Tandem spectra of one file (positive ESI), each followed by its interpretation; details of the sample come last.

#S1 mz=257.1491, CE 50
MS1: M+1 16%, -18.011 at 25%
98.0963 100 "C6H12N+ loss of C6H9NO4"
98.0600 69 "C5H8NO+ loss of C7H13NO3"
70.0650 36 "C4H8N+ loss of C8H13NO4"
126.0548 8 "C6H8NO2+ loss of C6H13NO2"
112.1121 6 "C7H14N+ loss of C5H7NO4"
Likely formula C12H20N2O4 ([M+H]+, ion C12H21N2O4+). Estimated probability 0.89. Retention 18.5 min.

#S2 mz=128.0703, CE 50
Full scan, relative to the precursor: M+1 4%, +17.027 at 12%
82.0649 100 "C5H8N+ loss of CH2O2"
128.0707 41 "precursor"
100.0753 32 "C5H10NO+ loss of CO"
55.0543 22 "C4H7+ loss of C2H3NO2"
70.0650 20 "C4H8N+ loss of C2H2O2"
86.0599 9 "C4H8NO+ loss of C2H2O"
Likely formula C6H9NO2 ([M+H]+, ion C6H10NO2+). Estimated probability 0.79. Retention 18.5 min.

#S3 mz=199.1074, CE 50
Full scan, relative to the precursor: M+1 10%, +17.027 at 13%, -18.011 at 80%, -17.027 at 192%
86.0964 100 "C5H12N+ loss of C4H3NO3"
72.0805 82 "C4H10N+ loss of C5H5NO3"
74.0962 73 "C4H12N+ loss of C5H3NO3"
70.0651 62 "C4H8N+ loss of C5H7NO3"
Composition C9H15N2O3+; not identified further. Estimated probability 0.99. Retention 18.6 min.
Structure candidates for C9H14N2O3 [M+H]+, most likely first: Metharbital, CCC1(CC)C(=O)NC(=O)N(C)C1=O 0.10 | something else 0.90

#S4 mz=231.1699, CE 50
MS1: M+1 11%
72.0806 100 "C4H10N+ loss of C7H13NO3"
86.0963 88 "C5H12N+ loss of C6H11NO3"
55.0541 12 "C4H7+ loss of C7H16N2O3"
69.0699 7
132.1021 4 "C6H14NO2+ loss of C5H9NO"
70.0650 2 "C4H8N+ loss of C7H15NO3"
179.0586 2
118.0861 2
134.9411 2
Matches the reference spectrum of ValylIsoleucine. Formula C11H22N2O3, ion [M+H]+, structure CCC(C)C(NC(=O)C(N)C(C)C)C(=O)O. Regioisomers cannot be ruled out by MS2. Retention 18.6 min.

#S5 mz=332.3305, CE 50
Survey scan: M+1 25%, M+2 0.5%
91.0541 100 "C7H7+"
58.0650 38 "C3H8N+"
332.3307 33 "precursor"
240.2684 22 "C16H34N+ loss of C7H8"
Benzyl-dimethyl-tetradecylammonium, CCCCCCCCCCCCCC[N+](C)(C)Cc1ccccc1 or a close isomer (C23H42N, [M]+). Estimated probability 0.97. Retention 18.6 min.
Structure candidates for C23H42N [M]+, most likely first: Benzyl-dimethyl-tetradecylammonium, CCCCCCCCCCCCCC[N+](C)(C)Cc1ccccc1 0.97 | something else 0.03

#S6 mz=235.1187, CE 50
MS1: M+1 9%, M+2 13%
110.0712 100 "C5H8N3+ loss of C6H7NO2"
235.1192 85 "precursor"
70.0652 25 "C4H8N+ loss of C7H7N3O2"
82.0525 22
191.1923 9
83.0601 7 "C4H7N2+ loss of C7H8N2O2"
141.0118 7
Composition C11H15N4O2+; not identified further. Likely class: Carboxylic acids and derivatives. Estimated probability 1.00. Retention 18.6 min.

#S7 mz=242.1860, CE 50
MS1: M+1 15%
225.1589 100 "C12H21N2O2+ loss of NH3"
84.0808 60 "C5H10N+ loss of C7H14N2O2"
86.0965 54 "C5H12N+ loss of C7H12N2O2"
113.1076 42 "C6H13N2+ loss of C6H11NO2"
197.1654 32 "C11H21N2O+ loss of CH3NO"
141.1021 27 "C7H13N2O+ loss of C5H11NO"
242.1855 27 "precursor"
85.0396 25 "C3H5N2O+ loss of C9H19NO"
112.0756 23 "C6H10NO+ loss of C6H14N2O"
69.0699 20 "C5H9+ loss of C7H15N3O2"
96.0805 13 "C6H10N+ loss of C6H14N2O2"
56.0830 13
56.0170 11
137.9382 11
Composition C12H24N3O2+; not identified further. Estimated probability 0.98. Retention 18.6 min.

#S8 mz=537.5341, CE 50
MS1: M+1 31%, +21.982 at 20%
282.2789 100 "C18H36NO+"
281.2952 19 "C18H37N2+"
299.3070 8
57.0700 6 "C4H9+"
66.0593 5
328.8636 5
165.1433 5
Likely formula C34H68N2O2 ([M+H]+, ion C34H69N2O2+). Estimated probability 0.97. Retention 18.6 min.
Structure candidates for C34H68N2O2 [M+H]+, most likely first: N-[2-(hexadecanoylamino)ethyl]hexadecanamide, CCCCCCCCCCCCCCCC(=O)NCCNC(=O)CCCCCCCCCCCCCCC 0.55 | 2-hexyl-N-[2-(2-hexyldecanoylamino)ethyl]decanamide, CCCCCCCCC(CCCCCC)C(=O)NCCNC(=O)C(CCCCCC)CCCCCCCC 0.04 | something else 0.41

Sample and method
Organism or sample type: Escherichia coli
Instrument: Thermo Orbitrap Exploris 240
Strain: clinical isolate
Treatment: untreated growth control
Time: 0 h
Material: culture supernatant
Data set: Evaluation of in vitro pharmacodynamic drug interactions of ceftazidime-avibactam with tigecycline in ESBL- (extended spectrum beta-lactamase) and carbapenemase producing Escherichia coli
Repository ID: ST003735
